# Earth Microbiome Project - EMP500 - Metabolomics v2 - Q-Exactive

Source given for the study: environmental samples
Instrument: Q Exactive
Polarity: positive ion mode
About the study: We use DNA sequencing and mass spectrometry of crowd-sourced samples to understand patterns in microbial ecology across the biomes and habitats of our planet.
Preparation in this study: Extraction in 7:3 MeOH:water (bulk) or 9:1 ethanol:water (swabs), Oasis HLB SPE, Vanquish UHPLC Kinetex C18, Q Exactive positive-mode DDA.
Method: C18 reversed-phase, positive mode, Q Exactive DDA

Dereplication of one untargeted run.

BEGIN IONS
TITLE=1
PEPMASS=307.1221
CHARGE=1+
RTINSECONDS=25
307.122 6 precursor
268.876 3
213.044 3
164.082 100 C8H10N3O+
144.048 38 C6H10NOS+
122.071 46 C6H8N3+
END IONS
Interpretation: C14H19N4O2S+; most likely C14H19N4O2S as [M]+. No structure assigned. Class: Diazines.
Candidates for C14H19N4O2S [M]+, with the chance of each: CC(=O)Nc1nc(C)ncc1C[n+]1csc(CCO)c1C (in silico) 0.20 | CC(=O)OCCc1sc[n+](Cc2cnc(C)nc2N)c1C 0.09 | CC(=O)Nc1ccc(C[n+]2csc(CCO)c2C)c(N)n1 0.03 | none of these 0.68

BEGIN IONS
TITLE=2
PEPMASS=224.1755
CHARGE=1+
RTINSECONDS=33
224.175 100 precursor
219.906 6
219.882 8
196.035 9
142.123 13 C8H16NO+ loss of C4H6N2
112.087 12 C5H10N3+
97.894 5
95.060 48 C5H7N2+
83.060 47 C4H7N2+
END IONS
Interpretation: C12H22N3O+; most likely C12H21N3O as [M+H]+. No structure assigned.

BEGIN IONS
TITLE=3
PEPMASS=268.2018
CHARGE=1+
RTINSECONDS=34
268.202 100 precursor
251.175 12 C14H23N2O2+ loss of NH3
171.036 5
139.111 5 C9H15O+
112.087 48 C5H10N3+
95.060 23 C5H7N2+
79.938 4
51.005 3
END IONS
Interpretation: C14H26N3O2+; most likely C14H25N3O2 as [M+H]+. No structure assigned.

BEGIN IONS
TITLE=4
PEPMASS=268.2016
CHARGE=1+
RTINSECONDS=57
268.202 100 precursor
251.174 21 C14H23N2O2+ loss of NH3
243.726 3
234.113 3
221.165 18 C13H21N2O+ loss of CH5NO
175.908 4
154.098 4 C7H12N3O+
112.087 14 C5H10N3+
109.065 4 C7H9O+
95.060 21 C5H7N2+
83.060 3 C4H7N2+
70.029 3 C3H4NO+
65.080 3
61.928 3
END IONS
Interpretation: C14H26N3O2+; most likely C14H25N3O2 as [M+H]+. No structure assigned.

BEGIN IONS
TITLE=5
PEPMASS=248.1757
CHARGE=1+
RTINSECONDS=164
248.176 100 precursor
230.165 40 C14H20N3+ loss of H2O
220.182 4
198.914 3
198.103 3
162.103 3 C9H12N3+ loss of C5H10O
154.122 17 C9H16NO+ loss of C5H6N2
150.066 4 C7H8N3O+ loss of C7H14
108.060 3
95.060 46 C5H7N2+
END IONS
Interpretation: C14H22N3O+; most likely C14H21N3O as [M+H]+. No structure assigned.

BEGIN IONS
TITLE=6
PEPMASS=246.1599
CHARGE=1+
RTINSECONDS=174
246.160 100 precursor
228.149 16 C14H18N3+ loss of H2O
177.089 11 C9H11N3O+•
152.107 16 C9H14NO+ loss of C5H6N2
110.060 3 C6H8NO+
105.918 2
95.060 47 C5H7N2+
80.937 3
79.049 2
74.906 3
68.050 2 C4H6N+
66.055 2
56.965 2
END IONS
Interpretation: Ion formula C14H20N3O+; adduct and structure open.

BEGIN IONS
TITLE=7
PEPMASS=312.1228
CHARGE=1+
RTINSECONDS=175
294.181 7
216.934 3
177.054 100 C10H9O3+
163.882 4
145.028 35 C9H5O2+
114.066 7
95.942 3
57.044 3
END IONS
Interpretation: Ion formula C18H18NO4+; adduct and structure open. Class: Cinnamic acids and derivatives.

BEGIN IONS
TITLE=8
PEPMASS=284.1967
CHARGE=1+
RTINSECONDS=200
284.197 100 precursor
266.185 6
252.170 68 C13H22N3O2+ loss of CH4O
234.159 39 C13H20N3O+ loss of CH6O2
206.165 23 C12H20N3+ loss of C2H6O3
171.138 12 C10H19O2+
154.043 6
146.092 5 C5H12N3O2+
139.112 15 C9H15O+
114.066 86 C4H8N3O+
90.899 6
69.097 4
69.070 12 C5H9+
END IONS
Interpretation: C14H26N3O3+; most likely C14H25N3O3 as [M+H]+. No structure assigned.
